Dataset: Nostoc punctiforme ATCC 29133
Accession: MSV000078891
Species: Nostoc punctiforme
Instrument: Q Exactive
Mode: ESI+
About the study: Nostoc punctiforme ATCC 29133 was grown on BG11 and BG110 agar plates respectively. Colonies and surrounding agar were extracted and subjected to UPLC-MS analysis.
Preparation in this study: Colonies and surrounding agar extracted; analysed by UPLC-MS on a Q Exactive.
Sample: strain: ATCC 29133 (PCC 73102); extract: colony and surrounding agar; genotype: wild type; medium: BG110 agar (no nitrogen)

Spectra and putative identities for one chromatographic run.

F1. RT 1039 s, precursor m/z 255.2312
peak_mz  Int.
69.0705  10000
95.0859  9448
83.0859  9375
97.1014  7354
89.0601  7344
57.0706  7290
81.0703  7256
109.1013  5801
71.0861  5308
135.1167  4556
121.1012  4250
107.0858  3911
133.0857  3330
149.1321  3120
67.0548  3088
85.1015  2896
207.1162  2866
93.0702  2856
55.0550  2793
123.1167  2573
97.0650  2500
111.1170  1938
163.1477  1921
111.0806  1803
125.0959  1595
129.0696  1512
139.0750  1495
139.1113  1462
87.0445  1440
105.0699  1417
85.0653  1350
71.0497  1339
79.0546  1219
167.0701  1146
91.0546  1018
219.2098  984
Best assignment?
Tentative: FA 16:1 (C16H30O2, [M+H]+). Double-bond position and branching are not determined.
Peaks: 55.0550 C4H7+; 57.0706 C4H9+; 67.0548 C5H7+; 69.0705 C5H9+; 71.0497 C4H7O+; 71.0861 C5H11+; 79.0546 C6H7+; 81.0703 C6H9+; 83.0859 C6H11+; 85.0653 C5H9O+; 85.1015 C6H13+; 93.0702 C7H9+; 95.0859 C7H11+; 97.0650 C6H9O+; 97.1014 C7H13+; 107.0858 C8H11+; 109.1013 C8H13+; 111.0806 C7H11O+; 111.1170 C8H15+; 121.1012 C9H13+; 123.1167 C9H15+; 125.0959 C8H13O+; 135.1167 C10H15+; 139.1113 C9H15O+

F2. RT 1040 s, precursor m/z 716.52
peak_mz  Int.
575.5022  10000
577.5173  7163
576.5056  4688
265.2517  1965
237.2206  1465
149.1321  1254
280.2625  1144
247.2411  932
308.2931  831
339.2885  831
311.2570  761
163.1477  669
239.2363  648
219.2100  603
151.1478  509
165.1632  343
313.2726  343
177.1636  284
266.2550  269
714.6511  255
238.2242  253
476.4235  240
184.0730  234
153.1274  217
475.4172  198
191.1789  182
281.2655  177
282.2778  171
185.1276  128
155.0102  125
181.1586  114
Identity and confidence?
Level 3: PE 34:2 | C39H74NO8P | [M+H]+.
Peaks: 149.1321 C11H17+; 151.1478 C11H19+; 163.1477 C12H19+; 575.5022 C37H67O4+

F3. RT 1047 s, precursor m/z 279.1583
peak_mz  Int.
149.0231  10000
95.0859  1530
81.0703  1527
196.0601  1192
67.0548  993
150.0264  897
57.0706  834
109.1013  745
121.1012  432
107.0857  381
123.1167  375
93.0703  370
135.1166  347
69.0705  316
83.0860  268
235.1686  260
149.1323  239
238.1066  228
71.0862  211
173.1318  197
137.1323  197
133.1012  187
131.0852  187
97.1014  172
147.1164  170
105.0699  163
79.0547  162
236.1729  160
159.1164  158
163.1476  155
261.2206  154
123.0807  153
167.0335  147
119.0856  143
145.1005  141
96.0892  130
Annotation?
Formula C16H22O4, ion [M+H]+. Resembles Dibutyl phthalate (CCCCOC(=O)c1ccccc1C(=O)OCCCC) but not peak for peak; possibly an isomer.
Peaks: 67.0548 C5H7+; 69.0705 C5H9+; 81.0703 C6H9+; 93.0703 C7H9+; 95.0859 C7H11+; 109.1013 C8H13+; 119.0856 C9H11+; 121.1012 C9H13+; 123.0807 C8H11O+; 123.1167 C9H15+; 131.0852 C10H11+; 133.1012 C10H13+; 135.1166 C10H15+; 137.1323 C10H17+; 149.0231 C8H5O3+; 163.1476 C12H19+; 167.0335 C8H7O4+

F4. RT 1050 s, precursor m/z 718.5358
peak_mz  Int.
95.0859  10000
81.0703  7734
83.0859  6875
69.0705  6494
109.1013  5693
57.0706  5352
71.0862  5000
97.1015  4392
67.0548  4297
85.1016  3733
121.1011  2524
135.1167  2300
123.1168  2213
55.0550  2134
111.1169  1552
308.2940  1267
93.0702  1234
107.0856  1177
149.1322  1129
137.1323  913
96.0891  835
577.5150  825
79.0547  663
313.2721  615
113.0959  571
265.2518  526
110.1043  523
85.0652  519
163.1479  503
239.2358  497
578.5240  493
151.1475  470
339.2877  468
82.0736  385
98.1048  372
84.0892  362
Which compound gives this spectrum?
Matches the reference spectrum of PE 34:1: C39H76NO8P, ion [M+H]+.
Peaks: 55.0550 C4H7+; 57.0706 C4H9+; 67.0548 C5H7+; 69.0705 C5H9+; 71.0862 C5H11+; 79.0547 C6H7+; 81.0703 C6H9+; 83.0859 C6H11+; 85.0652 C5H9O+; 85.1016 C6H13+; 93.0702 C7H9+; 95.0859 C7H11+; 97.1015 C7H13+; 107.0856 C8H11+; 109.1013 C8H13+; 111.1169 C8H15+; 113.0959 C7H13O+; 121.1011 C9H13+; 123.1168 C9H15+; 135.1167 C10H15+; 137.1323 C10H17+; 149.1322 C11H17+; 151.1475 C11H19+; 163.1479 C12H19+

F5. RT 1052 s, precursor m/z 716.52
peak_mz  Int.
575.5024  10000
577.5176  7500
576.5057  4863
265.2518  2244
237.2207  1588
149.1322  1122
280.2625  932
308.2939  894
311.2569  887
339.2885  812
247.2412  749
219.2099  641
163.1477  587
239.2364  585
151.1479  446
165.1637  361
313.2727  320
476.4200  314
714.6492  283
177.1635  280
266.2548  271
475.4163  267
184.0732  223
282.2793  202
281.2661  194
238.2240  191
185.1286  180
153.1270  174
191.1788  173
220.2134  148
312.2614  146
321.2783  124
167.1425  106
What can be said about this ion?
phosphatidylethanolamine; PE 34:2; C39H74NO8P; [M+H]+.
Peaks: 149.1322 C11H17+; 151.1479 C11H19+; 163.1477 C12H19+; 575.5024 C37H67O4+

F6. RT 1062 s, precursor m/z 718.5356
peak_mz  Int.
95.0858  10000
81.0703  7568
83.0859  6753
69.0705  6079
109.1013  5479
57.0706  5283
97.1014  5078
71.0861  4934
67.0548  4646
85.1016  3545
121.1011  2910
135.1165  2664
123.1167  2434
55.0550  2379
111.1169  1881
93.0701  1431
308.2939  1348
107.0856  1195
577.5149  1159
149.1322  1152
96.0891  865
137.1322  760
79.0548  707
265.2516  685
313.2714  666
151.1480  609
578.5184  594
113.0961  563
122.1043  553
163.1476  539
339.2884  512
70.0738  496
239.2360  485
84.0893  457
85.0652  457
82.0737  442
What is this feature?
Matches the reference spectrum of PE 34:1: C39H76NO8P, ion [M+H]+.
Peaks: 55.0550 C4H7+; 57.0706 C4H9+; 67.0548 C5H7+; 69.0705 C5H9+; 71.0861 C5H11+; 79.0548 C6H7+; 81.0703 C6H9+; 83.0859 C6H11+; 85.0652 C5H9O+; 85.1016 C6H13+; 93.0701 C7H9+; 95.0858 C7H11+; 97.1014 C7H13+; 107.0856 C8H11+; 109.1013 C8H13+; 111.1169 C8H15+; 113.0961 C7H13O+; 121.1011 C9H13+; 123.1167 C9H15+; 135.1165 C10H15+; 137.1322 C10H17+; 149.1322 C11H17+; 151.1480 C11H19+; 163.1476 C12H19+

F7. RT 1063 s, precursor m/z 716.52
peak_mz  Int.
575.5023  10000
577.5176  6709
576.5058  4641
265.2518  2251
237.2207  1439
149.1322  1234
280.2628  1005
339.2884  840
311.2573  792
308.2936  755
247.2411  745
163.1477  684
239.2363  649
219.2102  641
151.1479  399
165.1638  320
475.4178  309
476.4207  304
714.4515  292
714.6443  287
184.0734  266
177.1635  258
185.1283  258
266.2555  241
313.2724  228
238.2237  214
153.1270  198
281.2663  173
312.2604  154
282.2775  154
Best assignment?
[M+H]+ of PE 34:2, C39H74NO8P (rule-based lipid annotation). Sum composition; the individual chains are not resolved.
Peaks: 149.1322 C11H17+; 163.1477 C12H19+; 575.5023 C37H67O4+

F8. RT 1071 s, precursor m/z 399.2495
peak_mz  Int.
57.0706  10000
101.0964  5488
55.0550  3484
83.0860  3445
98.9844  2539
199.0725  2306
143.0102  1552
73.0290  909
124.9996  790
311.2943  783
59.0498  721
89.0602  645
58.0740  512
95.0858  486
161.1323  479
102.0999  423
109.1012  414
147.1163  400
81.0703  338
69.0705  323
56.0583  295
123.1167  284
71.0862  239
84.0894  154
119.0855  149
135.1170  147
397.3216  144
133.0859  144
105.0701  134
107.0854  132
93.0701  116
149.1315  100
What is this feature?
[M+H]+, C18H39O7P, CCCCOCCOP(=O)(OCCOCCCC)OCCOCCCC, Tri(butoxyethyl)phosphate [level 2].
Peaks: 55.0550 C4H7+; 57.0706 C4H9+ (piece *CCCC); 59.0498 C3H7O+; 83.0860 C6H11+; 89.0602 C4H9O2+; 98.9844 H4O4P+; 101.0964 C6H13O+ (piece *CCOCCCC); 124.9996 C2H6O4P+; 143.0102 C2H8O5P+; 199.0725 C6H16O5P+

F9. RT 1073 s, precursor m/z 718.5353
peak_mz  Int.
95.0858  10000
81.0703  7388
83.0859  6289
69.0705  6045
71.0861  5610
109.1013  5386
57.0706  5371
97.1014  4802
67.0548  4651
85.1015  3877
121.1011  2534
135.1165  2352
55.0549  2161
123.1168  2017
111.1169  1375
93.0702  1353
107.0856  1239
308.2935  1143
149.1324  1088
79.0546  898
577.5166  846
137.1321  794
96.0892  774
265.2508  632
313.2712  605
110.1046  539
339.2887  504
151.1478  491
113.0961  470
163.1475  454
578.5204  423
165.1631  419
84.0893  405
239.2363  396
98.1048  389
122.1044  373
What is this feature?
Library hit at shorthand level: PE 34:1 | C39H76NO8P | [M+H]+.
Peaks: 55.0549 C4H7+; 57.0706 C4H9+; 67.0548 C5H7+; 69.0705 C5H9+; 71.0861 C5H11+; 79.0546 C6H7+; 81.0703 C6H9+; 83.0859 C6H11+; 85.1015 C6H13+; 93.0702 C7H9+; 95.0858 C7H11+; 97.1014 C7H13+; 107.0856 C8H11+; 109.1013 C8H13+; 111.1169 C8H15+; 113.0961 C7H13O+; 121.1011 C9H13+; 123.1168 C9H15+; 135.1165 C10H15+; 137.1321 C10H17+; 149.1324 C11H17+; 151.1478 C11H19+; 163.1475 C12H19+; 339.2887 C21H39O3+

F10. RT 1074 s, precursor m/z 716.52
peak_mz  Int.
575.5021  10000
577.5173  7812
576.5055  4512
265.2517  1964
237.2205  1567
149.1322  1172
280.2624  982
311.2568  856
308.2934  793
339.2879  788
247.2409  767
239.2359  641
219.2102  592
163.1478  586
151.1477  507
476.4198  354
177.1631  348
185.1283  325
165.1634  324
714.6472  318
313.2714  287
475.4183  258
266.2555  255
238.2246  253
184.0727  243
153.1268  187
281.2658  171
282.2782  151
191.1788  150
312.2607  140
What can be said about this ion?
[M+H]+ of PE 34:2, C39H74NO8P (rule-based lipid annotation).
Peaks: 149.1322 C11H17+; 151.1477 C11H19+; 163.1478 C12H19+

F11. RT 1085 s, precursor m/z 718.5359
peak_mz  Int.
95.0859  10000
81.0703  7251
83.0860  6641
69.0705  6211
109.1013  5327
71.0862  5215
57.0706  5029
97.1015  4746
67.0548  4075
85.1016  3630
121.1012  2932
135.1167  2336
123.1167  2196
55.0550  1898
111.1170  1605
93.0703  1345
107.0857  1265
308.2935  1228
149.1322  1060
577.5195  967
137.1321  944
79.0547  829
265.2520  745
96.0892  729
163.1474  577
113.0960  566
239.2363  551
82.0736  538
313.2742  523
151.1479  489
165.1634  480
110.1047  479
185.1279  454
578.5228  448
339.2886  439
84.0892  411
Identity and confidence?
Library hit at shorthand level: PE 16:0_18:1 | C39H76NO8P | [M+H]+. Chain lengths come from the fragments; sn-positions and double-bond positions are open.
Peaks: 55.0550 C4H7+; 57.0706 C4H9+; 67.0548 C5H7+; 69.0705 C5H9+; 71.0862 C5H11+; 79.0547 C6H7+; 81.0703 C6H9+; 83.0860 C6H11+; 85.1016 C6H13+; 93.0703 C7H9+; 95.0859 C7H11+; 97.1015 C7H13+; 107.0857 C8H11+; 109.1013 C8H13+; 111.1170 C8H15+; 113.0960 C7H13O+; 121.1012 C9H13+; 123.1167 C9H15+; 135.1167 C10H15+; 137.1321 C10H17+; 149.1322 C11H17+; 151.1479 C11H19+; 165.1634 C12H21+; 313.2742 C19H37O3+; 577.5195 C37H69O4+

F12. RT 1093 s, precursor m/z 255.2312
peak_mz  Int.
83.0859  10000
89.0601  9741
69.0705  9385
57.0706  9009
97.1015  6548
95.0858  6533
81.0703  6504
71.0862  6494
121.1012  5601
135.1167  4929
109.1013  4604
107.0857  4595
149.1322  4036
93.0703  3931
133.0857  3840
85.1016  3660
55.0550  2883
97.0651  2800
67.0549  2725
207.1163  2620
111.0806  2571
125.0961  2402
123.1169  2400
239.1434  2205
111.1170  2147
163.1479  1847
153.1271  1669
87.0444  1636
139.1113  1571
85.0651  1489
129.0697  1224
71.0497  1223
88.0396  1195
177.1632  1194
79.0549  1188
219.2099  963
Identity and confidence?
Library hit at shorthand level: FA 16:1 | C16H30O2 | [M+H]+.
Peaks: 55.0550 C4H7+; 57.0706 C4H9+; 67.0549 C5H7+; 69.0705 C5H9+; 71.0497 C4H7O+; 71.0862 C5H11+; 79.0549 C6H7+; 81.0703 C6H9+; 83.0859 C6H11+; 85.0651 C5H9O+; 85.1016 C6H13+; 93.0703 C7H9+; 95.0858 C7H11+; 97.0651 C6H9O+; 97.1015 C7H13+; 107.0857 C8H11+; 109.1013 C8H13+; 111.0806 C7H11O+; 111.1170 C8H15+; 121.1012 C9H13+; 123.1169 C9H15+; 125.0961 C8H13O+; 135.1167 C10H15+; 139.1113 C9H15O+; 153.1271 C10H17O+; 177.1632 C13H21+ (loss of C3H10O2)
